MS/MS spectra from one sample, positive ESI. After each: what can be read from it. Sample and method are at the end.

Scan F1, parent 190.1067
116.0703 100 C5H10NO2+
98.0598 34 C5H8NO+
190.1067 30 precursor
Best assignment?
Composition C8H16NO4+; not identified further. Likely class: Carboxylic acids and derivatives. Retention time: 0.4 min.

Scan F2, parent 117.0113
117.0113 100 precursor
75.0012 22
75.9852 5 CH2NOS+
100.1118 3
89.0786 3
75.0553 2
90.0005 2 C2H4NOS+
84.9596 2
100.0754 1
100.0391 1
99.0435 1
85.0396 1 C3H5N2O+
99.0630 1
90.0117 1
85.0475 1
88.0755 1
Best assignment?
C3H5N2OS+; most likely C3H4N2OS as [M+H]+. No structure assigned. Retention time: 0.4 min.

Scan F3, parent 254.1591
87.0439 100 C4H7O2+
131.0699 17 C6H11O3+
209.1016 13 C8H17O6+
219.1222 13 C10H19O5+
163.0961 12 C7H15O4+
191.0908 11 C8H15O5+
195.1120 10
129.0541 9 C6H9O3+
254.1628 9
103.0388 9 C4H7O3+
89.0596 9 C4H9O2+
219.0873 7
107.0699 5 C4H11O3+
169.0970 5
112.0756 5
237.1337 4 C10H21O6+
126.0546 4
98.0599 4
209.1281 3
173.0809 3
194.1285 3
197.0911 3
226.1546 3
Which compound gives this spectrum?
C10H24NO6+; most likely C10H20O6 as [M+NH4]+. No structure assigned. Retention time: 0.6 min.

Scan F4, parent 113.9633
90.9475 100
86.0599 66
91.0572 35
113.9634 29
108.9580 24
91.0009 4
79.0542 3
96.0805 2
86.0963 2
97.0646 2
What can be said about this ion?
No confident match or formula. Retention time: 0.6 min.

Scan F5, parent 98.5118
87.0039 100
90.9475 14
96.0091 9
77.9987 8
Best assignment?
Unassigned. Retention time: 0.6 min.

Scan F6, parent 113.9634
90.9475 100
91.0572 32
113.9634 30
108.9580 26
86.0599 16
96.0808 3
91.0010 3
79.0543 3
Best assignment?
No annotation. Retention time: 0.7 min.

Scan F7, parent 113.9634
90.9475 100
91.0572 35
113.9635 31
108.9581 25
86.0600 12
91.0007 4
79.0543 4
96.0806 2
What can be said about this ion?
Unassigned. Retention time: 0.8 min.

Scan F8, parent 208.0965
120.0441 100 C7H6NO+
162.0547 56 C9H8NO2+
208.0962 37 precursor
101.0595 7 C5H9O2+
129.0543 4
134.0597 2
108.0442 2
Annotation?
Composition C11H14NO3+; not identified further. Retention time: 1.1 min.

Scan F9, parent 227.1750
100.1118 100 C6H14N+
227.1749 53 precursor
209.1643 32 C12H21N2O+
86.0963 5 C5H12N+
83.0855 4 C6H11+
89.0595 2
Annotation?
Composition C12H23N2O2+; not identified further. Retention time: 1.4 min.

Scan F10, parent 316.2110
316.2106 100 precursor
216.1225 83 C10H18NO4+
87.0439 67 C4H7O2+
159.0647 20 C7H11O4+
176.0911 20 C7H14NO4+
175.0959 17 C8H15O4+
263.1478 5
131.0698 5 C6H11O3+
102.0910 5 C5H12NO+
85.0646 4 C5H9O+
115.0385 4 C5H7O3+
99.0437 4 C5H7O2+
84.0806 4 C5H10N+
123.1163 4 C9H15+
144.0650 2
89.0595 2
157.0856 2
260.1483 2
81.0698 2
184.1689 2
What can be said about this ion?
C16H30NO5+; most likely C16H29NO5 as [M+H]+. No structure assigned. Retention time: 1.4 min.
Structure candidates for C16H29NO5 [M+H]+, most likely first: COC(=O)CCC(=O)OCCN1C(C)(C)CC(O)CC1(C)C: 0.49; C=C(CC(=O)OC)OOCCN1C(C)(C)CC(O)CC1(C)C: 0.06; COC(=O)CCC(=O)OCCN1C(C)(C)CCC(O)C1(C)C: 0.03; other: 0.42

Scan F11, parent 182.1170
154.1222 100 C9H16NO+
109.1009 28 C8H13+
182.1171 21 precursor
111.1165 7 C8H15+
137.0957 4 C9H13O+
What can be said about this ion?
Composition C10H16NO2+; not identified further. Retention time: 1.5 min.
Structure candidates for C10H15NO2 [M+H]+, most likely first: 1,8,8-trimethyl-3-azabicyclo[3.2.1]octane-2,4-dione, CC12CCC(C(=O)NC1=O)C2(C)C: 0.17; CC1CC2(C)C(=O)NC(=O)C2(C)C1: 0.08; 9,9-dimethyl-2-azaspiro[4.4]nonane-1,3-dione, CC1(C)CCCC12CC(=O)NC2=O: 0.04; N-(3,3-dimethyl-2-oxo-1-bicyclo[2.2.1]heptanyl)formamide, CC1(C)C(=O)C2(NC=O)CCC1C2: 0.03; other: 0.68

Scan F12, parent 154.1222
154.1223 100 precursor
109.1009 48 C8H13+
111.1165 11 C8H15+
126.0546 8
137.0956 5 C9H13O+
109.9585 4
136.1119 3 C9H14N+
80.0495 2
126.0909 2
110.0599 1
95.0853 1
108.0443 1
81.0699 1
82.0652 1
Which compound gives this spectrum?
Composition C9H16NO+; not identified further. Co-elutes with F11, which gives this ion as a fragment: possibly formed in the source. Retention time: 1.5 min.

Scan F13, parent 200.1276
154.1222 100 C9H16NO+
182.1169 71 C10H16NO2+
109.1008 33 C8H13+
155.1061 26 C9H15O2+
183.1009 11 C10H15O3+
200.1274 9 precursor
137.0956 8 C9H13O+
111.1164 4 C8H15+
What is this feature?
Composition C10H18NO3+; not identified further. Retention time: 1.6 min.

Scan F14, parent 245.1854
227.1749 100 C12H23N2O2+
200.1274 46 C10H18NO3+
245.1853 46 precursor
182.1170 40 C10H16NO2+
140.1429 22 C9H18N+
154.1222 18 C9H16NO+
123.1165 17 C9H15+
183.1012 14
155.1062 13 C9H15O2+
228.1586 10 C12H22NO3+
142.1587 8 C9H20N+
125.1321 8 C9H17+
83.0854 8 C6H11+
118.0496 7 C4H8NO3+
86.0234 7 C3H4NO2+
210.1485 6 C12H20NO2+
159.1854 5 C9H23N2+
109.1008 5 C8H13+
184.1327 5 C10H18NO2+
81.0697 5 C6H9+
86.0962 4 C5H12N+
166.1221 4
131.0686 3
87.0438 3
130.0647 3
216.1587 2
166.1582 2
111.1164 2
98.0234 2
Which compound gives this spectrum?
Composition C12H25N2O3+; not identified further. Retention time: 1.6 min.

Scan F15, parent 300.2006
89.0595 100 C4H9O2+
133.0855 64 C6H13O3+
283.1739 54 C12H27O7+
177.1117 20
197.1278 20
86.0963 12
195.1221 5 C8H19O5+
84.0442 5
225.1225 4
239.1482 4
211.1072 3
107.0700 3
87.0439 3
255.0303 2
What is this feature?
C12H26O7, seen as [M+NH4]+; assigned to Hexaethylene glycol, OCCOCCOCCOCCOCCOCCO. Likely class: Organooxygen compounds. Retention time: 1.6 min.
Structure candidates for C12H26O7 [M+NH4]+, most likely first: Hexaethylene glycol, OCCOCCOCCOCCOCCOCCO: 0.93; other: 0.07

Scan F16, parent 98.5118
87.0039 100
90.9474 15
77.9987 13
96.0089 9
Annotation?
Unassigned. Retention time: 1.6 min.

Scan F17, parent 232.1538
116.0703 100 C5H10NO2+
232.1538 79 precursor
158.1172 67 C8H16NO2+
98.0598 64 C5H8NO+
154.0858 3
172.0965 2
84.0555 2
Identity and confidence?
Composition C11H22NO4+; not identified further. Likely class: Carboxylic acids and derivatives. Retention time: 1.7 min.

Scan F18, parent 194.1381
89.0595 100 C4H9O2+
133.0855 68 C6H13O3+
135.0435 38
136.0754 5
87.0439 5 C4H7O2+
107.0699 3
188.9239 2
108.9608 2
107.0488 2
167.1173 2
What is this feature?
Composition C8H20NO4+; not identified further. Retention time: 1.7 min.

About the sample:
Sample origin: Homo sapiens
Instrument: Q Exactive
Material: tooth powder
Clinical group: no disease reported
Extract: methanol-water (1:1)
Method: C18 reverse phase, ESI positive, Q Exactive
Project: phase2 1000 teeth
